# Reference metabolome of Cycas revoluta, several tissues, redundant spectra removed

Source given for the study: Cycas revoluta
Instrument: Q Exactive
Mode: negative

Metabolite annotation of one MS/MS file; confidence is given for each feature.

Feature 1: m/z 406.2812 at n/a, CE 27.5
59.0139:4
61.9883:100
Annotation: Tentative composition C20H40NO7-.
Annotated peaks: 59.0139: C2H3O2-

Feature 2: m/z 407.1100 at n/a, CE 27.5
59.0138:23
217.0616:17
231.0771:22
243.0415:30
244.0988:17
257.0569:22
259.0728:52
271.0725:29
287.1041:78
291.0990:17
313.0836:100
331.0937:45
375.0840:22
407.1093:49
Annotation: Composition C18H19N2O9-; not identified further.
Annotated peaks: 59.0138: C2H3O2- | 217.0616: C11H9N2O3- | 231.0771: C12H11N2O3- | 243.0415: C12H7N2O4- | 244.0988: C14H14NO3- | 257.0569: C13H9N2O4- | 259.0728: C13H11N2O4- | 271.0725: C14H11N2O4- | 287.1041: C15H15N2O4- | 291.0990: C14H15N2O5- | 313.0836: C16H13N2O5- loss of C2H6O4 | 331.0937: C16H15N2O6- loss of C2H4O3 | 375.0840: C17H15N2O8- loss of CH4O | 407.1093: C18H19N2O9- precursor

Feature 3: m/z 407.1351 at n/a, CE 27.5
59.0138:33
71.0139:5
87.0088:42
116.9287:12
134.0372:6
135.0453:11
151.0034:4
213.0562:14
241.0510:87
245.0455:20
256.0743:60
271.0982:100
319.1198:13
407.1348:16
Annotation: Likely formula C20H24O9 ([M-H]-, ion C20H23O9-).
Annotated peaks: 59.0138: C2H3O2- | 71.0139: C3H3O2- | 87.0088: C3H3O3- | 135.0453: C8H7O2- | 213.0562: C13H9O3- | 241.0510: C14H9O4- | 245.0455: C13H9O5- | 256.0743: C15H12O4-• | 271.0982: C16H15O4- | 319.1198: C17H19O6- loss of C3H4O3 | 407.1348: C20H23O9- precursor

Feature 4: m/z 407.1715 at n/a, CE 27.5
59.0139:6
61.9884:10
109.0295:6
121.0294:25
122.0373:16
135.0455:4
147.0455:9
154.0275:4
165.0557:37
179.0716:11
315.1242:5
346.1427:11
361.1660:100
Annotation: [M+HCOO]-, C20H26O6, COc1cc(CC(CO)C(CO)Cc2ccc(O)c(OC)c2)ccc1O, Secoisolariciresinol [level 2]. Compound class: Dibenzylbutane lignans.
Annotated peaks: 109.0295: C6H5O2- | 121.0294: C7H5O2- (*c1ccc(O)c(OC)c1) | 122.0373: C7H6O2-• | 135.0455: C8H7O2- (*Cc1ccc(O)c(OC)c1) | 147.0455: C9H7O2- | 165.0557: C9H9O3- | 179.0716: C10H11O3- (*C(CO)Cc1ccc(O)c(OC)c1) | 315.1242: C18H19O5- loss of C3H8O3 | 346.1427: C19H22O6-• | 361.1660: C20H25O6- loss of CH2O2

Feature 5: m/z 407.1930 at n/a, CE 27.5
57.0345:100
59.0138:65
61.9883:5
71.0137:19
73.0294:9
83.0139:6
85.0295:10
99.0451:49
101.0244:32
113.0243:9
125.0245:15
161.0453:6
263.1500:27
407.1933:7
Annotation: Likely formula C18H32O10 ([M-H]-, ion C18H31O10-). Likely class: Saccharolipids.
Annotated peaks: 57.0345: C3H5O- | 59.0138: C2H3O2- | 71.0137: C3H3O2- | 73.0294: C3H5O2- | 83.0139: C4H3O2- | 85.0295: C4H5O2- | 99.0451: C5H7O2- | 101.0244: C4H5O3- | 113.0243: C5H5O3- | 125.0245: C6H5O3- | 161.0453: C6H9O5- | 263.1500: C12H23O6- | 407.1933: C18H31O10- precursor

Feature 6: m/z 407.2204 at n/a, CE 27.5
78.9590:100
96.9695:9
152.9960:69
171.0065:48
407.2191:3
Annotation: Lipid LPA 16:1 (C19H37O7P, [M-H]-); chains and positions are not fixed.
Annotated peaks: 78.9590: O3P- | 96.9695: H2O4P- | 152.9960: C3H6O5P- | 171.0065: C3H8O6P- | 407.2191: C19H36O7P- precursor

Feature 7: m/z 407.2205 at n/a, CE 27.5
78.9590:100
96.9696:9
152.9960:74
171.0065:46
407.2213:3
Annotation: Lipid LPA 16:1 (C19H37O7P, [M-H]-); chains and positions are not fixed.
Annotated peaks: 78.9590: O3P- | 96.9696: H2O4P- | 152.9960: C3H6O5P- | 171.0065: C3H8O6P- | 407.2213: C19H36O7P- precursor

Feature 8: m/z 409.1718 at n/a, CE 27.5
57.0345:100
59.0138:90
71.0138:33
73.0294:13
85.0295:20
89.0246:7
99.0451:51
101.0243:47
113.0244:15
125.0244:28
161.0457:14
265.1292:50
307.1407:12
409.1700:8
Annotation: Likely formula C17H30O11 ([M-H]-, ion C17H29O11-).
Annotated peaks: 57.0345: C3H5O- | 59.0138: C2H3O2- | 71.0138: C3H3O2- | 73.0294: C3H5O2- | 85.0295: C4H5O2- | 89.0246: C3H5O3- | 99.0451: C5H7O2- | 101.0243: C4H5O3- | 113.0244: C5H5O3- | 125.0244: C6H5O3- | 161.0457: C6H9O5- | 265.1292: C11H21O7- | 307.1407: C13H23O8- | 409.1700: C17H29O11- precursor

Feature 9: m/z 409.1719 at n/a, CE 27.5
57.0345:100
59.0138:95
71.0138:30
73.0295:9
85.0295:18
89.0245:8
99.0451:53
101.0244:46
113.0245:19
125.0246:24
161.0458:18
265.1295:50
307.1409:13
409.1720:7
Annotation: Likely formula C17H30O11 ([M-H]-, ion C17H29O11-).
Annotated peaks: 57.0345: C3H5O- | 59.0138: C2H3O2- | 71.0138: C3H3O2- | 73.0295: C3H5O2- | 85.0295: C4H5O2- | 89.0245: C3H5O3- | 99.0451: C5H7O2- | 101.0244: C4H5O3- | 113.0245: C5H5O3- | 125.0246: C6H5O3- | 161.0458: C6H9O5- | 265.1295: C11H21O7- | 307.1409: C13H23O8- | 409.1720: C17H29O11- precursor

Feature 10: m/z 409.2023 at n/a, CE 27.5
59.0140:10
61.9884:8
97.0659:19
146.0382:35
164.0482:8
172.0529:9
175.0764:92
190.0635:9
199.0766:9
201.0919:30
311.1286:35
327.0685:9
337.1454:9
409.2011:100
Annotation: Likely formula C25H30O5 ([M-H]-, ion C25H29O5-).
Annotated peaks: 59.0140: C2H3O2- | 97.0659: C6H9O- | 146.0382: C9H6O2-• | 175.0764: C11H11O2- | 199.0766: C13H11O2- | 201.0919: C13H13O2- | 311.1286: C19H19O4- loss of C6H10O | 337.1454: C21H21O4- loss of C4H8O | 409.2011: C25H29O5- precursor

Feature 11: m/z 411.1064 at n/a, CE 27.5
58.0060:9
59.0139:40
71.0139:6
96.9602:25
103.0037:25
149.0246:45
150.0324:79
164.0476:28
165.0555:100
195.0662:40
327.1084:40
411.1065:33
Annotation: Likely formula C16H24O10 ([M+Cl]-, ion C16H24ClO10-).
Candidates for C16H24O10 [M+Cl]-, with the chance of each: Guaiacylglycerol 2-glucoside, COc1cc(C(O)C(CO)OC2OC(CO)C(O)C(O)C2O)ccc1O 34% | COc1cc(C(CO)C(O)OC2OC(CO)C(O)C(O)C2O)ccc1O 3% | other 63%
Annotated peaks: 59.0139: C2H3O2- | 71.0139: C3H3O2- | 103.0037: C3H3O4- | 149.0246: C8H5O3- | 150.0324: C8H6O3-• | 164.0476: C9H8O3-• | 165.0555: C9H9O3- | 195.0662: C10H11O4- | 327.1084: C15H19O8- loss of CH5ClO2 | 411.1065: C16H24ClO10- precursor

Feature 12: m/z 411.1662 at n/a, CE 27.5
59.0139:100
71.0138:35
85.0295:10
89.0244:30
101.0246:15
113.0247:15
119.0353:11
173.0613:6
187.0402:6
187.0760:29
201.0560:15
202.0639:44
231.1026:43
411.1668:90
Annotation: Likely formula C20H28O9 ([M-H]-, ion C20H27O9-).
Annotated peaks: 59.0139: C2H3O2- | 71.0138: C3H3O2- | 85.0295: C4H5O2- | 89.0244: C3H5O3- | 101.0246: C4H5O3- | 113.0247: C5H5O3- | 119.0353: C4H7O4- | 173.0613: C11H9O2- | 187.0402: C11H7O3- | 187.0760: C12H11O2- | 201.0560: C12H9O3- | 202.0639: C12H10O3-• | 231.1026: C14H15O3- | 411.1668: C20H27O9- precursor

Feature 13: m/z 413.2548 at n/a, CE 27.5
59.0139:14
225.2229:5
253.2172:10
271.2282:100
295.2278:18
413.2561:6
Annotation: Tentative composition C22H37O7-.
Annotated peaks: 59.0139: C2H3O2- | 225.2229: C15H29O- | 253.2172: C16H29O2- | 271.2282: C16H31O3- | 295.2278: C18H31O3- | 413.2561: C22H37O7- precursor

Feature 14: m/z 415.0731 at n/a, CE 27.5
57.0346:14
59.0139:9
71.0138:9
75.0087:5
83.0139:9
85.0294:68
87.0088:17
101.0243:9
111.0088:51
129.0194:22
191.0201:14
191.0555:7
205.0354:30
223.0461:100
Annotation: Tentative composition C13H19O15-.
Annotated peaks: 57.0346: C3H5O- | 59.0139: C2H3O2- | 71.0138: C3H3O2- | 75.0087: C2H3O3- | 83.0139: C4H3O2- | 85.0294: C4H5O2- | 87.0088: C3H3O3- | 101.0243: C4H5O3- | 111.0088: C5H3O3- | 129.0194: C5H5O4- | 191.0201: C6H7O7- | 191.0555: C7H11O6- | 205.0354: C7H9O7- | 223.0461: C7H11O8-

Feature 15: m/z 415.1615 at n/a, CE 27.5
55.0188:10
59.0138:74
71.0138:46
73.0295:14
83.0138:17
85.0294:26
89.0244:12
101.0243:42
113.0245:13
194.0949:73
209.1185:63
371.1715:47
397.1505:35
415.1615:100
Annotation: Likely formula C19H28O10 ([M-H]-, ion C19H27O10-). Likely class: Fatty Acyls.
Annotated peaks: 55.0188: C3H3O- | 59.0138: C2H3O2- | 71.0138: C3H3O2- | 73.0295: C3H5O2- | 83.0138: C4H3O2- | 85.0294: C4H5O2- | 89.0244: C3H5O3- | 101.0243: C4H5O3- | 113.0245: C5H5O3- | 194.0949: C11H14O3-• | 209.1185: C12H17O3- | 371.1715: C18H27O8- loss of CO2 | 397.1505: C19H25O9- loss of H2O | 415.1615: C19H27O10- precursor

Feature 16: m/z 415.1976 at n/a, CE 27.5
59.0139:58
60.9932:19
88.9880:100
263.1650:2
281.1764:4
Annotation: Tentative composition C20H31O9-.
Annotated peaks: 59.0139: C2H3O2- | 60.9932: CHO3- | 88.9880: C2HO4-

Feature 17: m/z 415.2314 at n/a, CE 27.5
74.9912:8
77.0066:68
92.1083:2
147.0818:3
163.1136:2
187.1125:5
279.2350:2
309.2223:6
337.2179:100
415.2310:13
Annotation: Composition C25H35O3S-; not identified further.
Annotated peaks: 74.9912: C2H3OS- | 77.0066: C2H5OS- | 187.1125: C13H15O- | 309.2223: C22H29O- | 337.2179: C23H29O2- loss of C2H6OS | 415.2310: C25H35O3S- precursor

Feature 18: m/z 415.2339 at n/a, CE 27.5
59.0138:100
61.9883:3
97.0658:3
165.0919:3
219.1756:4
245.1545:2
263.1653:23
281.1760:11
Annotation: Composition C21H35O8-; not identified further.
Annotated peaks: 59.0138: C2H3O2- | 263.1653: C16H23O3- | 281.1760: C16H25O4-

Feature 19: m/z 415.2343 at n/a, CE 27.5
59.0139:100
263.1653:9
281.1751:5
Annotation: Composition C21H35O8-; not identified further.
Annotated peaks: 59.0139: C2H3O2- | 263.1653: C16H23O3- | 281.1751: C16H25O4-

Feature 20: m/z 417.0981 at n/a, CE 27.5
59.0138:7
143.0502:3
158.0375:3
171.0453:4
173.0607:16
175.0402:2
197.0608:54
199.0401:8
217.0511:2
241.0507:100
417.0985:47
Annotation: Likely formula C24H18O7 ([M-H]-, ion C24H17O7-).
Annotated peaks: 59.0138: C2H3O2- | 173.0607: C11H9O2- | 197.0608: C13H9O2- | 199.0401: C12H7O3- | 241.0507: C14H9O4- | 417.0985: C24H17O7- precursor

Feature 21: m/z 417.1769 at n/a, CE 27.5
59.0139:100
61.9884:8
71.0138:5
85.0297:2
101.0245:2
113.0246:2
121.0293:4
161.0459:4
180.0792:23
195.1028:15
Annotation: Composition C19H29O10-; not identified further.
Annotated peaks: 59.0139: C2H3O2- | 71.0138: C3H3O2- | 180.0792: C10H12O3-• | 195.1028: C11H15O3-

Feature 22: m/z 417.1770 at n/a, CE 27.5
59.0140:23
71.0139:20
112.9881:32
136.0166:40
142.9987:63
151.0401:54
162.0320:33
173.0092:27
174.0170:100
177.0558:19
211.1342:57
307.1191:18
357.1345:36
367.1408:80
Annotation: Composition C19H29O10-; not identified further.
Annotated peaks: 59.0140: C2H3O2- | 71.0139: C3H3O2- | 112.9881: C4HO4- | 136.0166: C7H4O3-• | 142.9987: C5H3O5- | 151.0401: C8H7O3- | 162.0320: C9H6O3-• | 173.0092: C6H5O6- | 174.0170: C6H6O6-• | 177.0558: C10H9O3- | 211.1342: C12H19O3- | 307.1191: C16H19O6- | 367.1408: C18H23O8- loss of CH6O2

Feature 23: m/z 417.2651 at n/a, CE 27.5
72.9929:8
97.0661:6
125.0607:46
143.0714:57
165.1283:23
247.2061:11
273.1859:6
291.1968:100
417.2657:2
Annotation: Formula C25H38O5 ([M-H]-), rings plus double bonds: 7. No structure assigned.
Annotated peaks: 72.9929: C2HO3- | 97.0661: C6H9O- | 125.0607: C7H9O2- | 143.0714: C7H11O3- | 165.1283: C11H17O- | 247.2061: C17H27O- | 273.1859: C18H25O2- | 291.1968: C18H27O3- | 417.2657: C25H37O5- precursor

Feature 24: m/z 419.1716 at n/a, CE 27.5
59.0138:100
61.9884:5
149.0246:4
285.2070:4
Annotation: Composition C22H27O8-; not identified further.
Annotated peaks: 59.0138: C2H3O2-

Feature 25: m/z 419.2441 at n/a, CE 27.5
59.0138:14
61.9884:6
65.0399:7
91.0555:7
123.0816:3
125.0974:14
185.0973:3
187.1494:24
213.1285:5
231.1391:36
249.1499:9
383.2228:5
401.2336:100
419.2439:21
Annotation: Likely formula C24H36O6 ([M-H]-, ion C24H35O6-).
Candidates for C24H36O6 [M-H]-, with the chance of each: O=C(O)CCCC=C1CC2CC(O)C(C=CC(O)C3COC4CCCCC4O3)C2C1 7% | COCc1cccc(CC(O)CCC2C(O)CC(=O)C2CCCCCCC(=O)O)c1 4% | CCc1cc(CC(O)CCC2C(O)CC(=O)C2CCCCCCC(=O)O)ccc1O 4% | other 85%
Annotated peaks: 59.0138: C2H3O2- | 65.0399: C5H5- | 91.0555: C7H7- | 125.0974: C8H13O- | 187.1494: C14H19- | 213.1285: C15H17O- | 231.1391: C15H19O2- | 249.1499: C15H21O3- | 383.2228: C24H31O4- loss of 2 H2O | 401.2336: C24H33O5- loss of H2O | 419.2439: C24H35O6- precursor

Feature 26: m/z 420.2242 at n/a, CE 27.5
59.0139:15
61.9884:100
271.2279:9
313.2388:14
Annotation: The ion is best explained as C19H34NO9-.
Annotated peaks: 59.0139: C2H3O2- | 271.2279: C16H31O3- | 313.2388: C18H33O4-

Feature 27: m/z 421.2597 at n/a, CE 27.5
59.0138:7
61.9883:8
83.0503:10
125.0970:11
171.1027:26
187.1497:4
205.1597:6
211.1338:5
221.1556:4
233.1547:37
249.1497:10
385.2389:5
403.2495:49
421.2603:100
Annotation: Composition C24H37O6-; not identified further.
Annotated peaks: 59.0138: C2H3O2- | 83.0503: C5H7O- | 125.0970: C8H13O- | 171.1027: C9H15O3- | 187.1497: C14H19- | 205.1597: C14H21O- | 211.1338: C12H19O3- | 221.1556: C14H21O2- | 233.1547: C15H21O2- | 249.1497: C15H21O3- | 385.2389: C24H33O4- loss of 2 H2O | 403.2495: C24H35O5- loss of H2O | 421.2603: C24H37O6- precursor

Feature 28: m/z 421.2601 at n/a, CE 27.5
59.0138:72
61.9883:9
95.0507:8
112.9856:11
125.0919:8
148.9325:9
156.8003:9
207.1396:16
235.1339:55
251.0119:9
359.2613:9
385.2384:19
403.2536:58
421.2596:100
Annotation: Composition C24H37O6-; not identified further.
Annotated peaks: 59.0138: C2H3O2- | 95.0507: C6H7O- | 207.1396: C13H19O2- | 235.1339: C14H19O3- | 385.2384: C24H33O4- loss of 2 H2O | 421.2596: C24H37O6- precursor

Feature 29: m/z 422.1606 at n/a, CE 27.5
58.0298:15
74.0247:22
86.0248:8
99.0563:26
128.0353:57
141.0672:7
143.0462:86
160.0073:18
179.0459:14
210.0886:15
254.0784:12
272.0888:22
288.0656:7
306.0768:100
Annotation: Likely formula C16H29N3O8S ([M-H]-, ion C16H28N3O8S-). Likely class: Carboxylic acids and derivatives.
Annotated peaks: 58.0298: C2H4NO- | 74.0247: C2H4NO2- | 86.0248: C3H4NO2- | 99.0563: C4H7N2O- | 128.0353: C5H6NO3- | 141.0672: C6H9N2O2- | 143.0462: C5H7N2O3- | 160.0073: C5H6NO3S- | 179.0459: C8H7N2O3- | 210.0886: C9H12N3O3- | 254.0784: C10H12N3O5- | 272.0888: C10H14N3O6- | 288.0656: C10H14N3O5S- | 306.0768: C10H16N3O6S-

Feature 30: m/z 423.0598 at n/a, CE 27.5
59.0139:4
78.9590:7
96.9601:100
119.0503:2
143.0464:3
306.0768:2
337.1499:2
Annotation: Likely formula C15H20O12S ([M-H]-, ion C15H19O12S-).
Annotated peaks: 96.9601: HO4S-
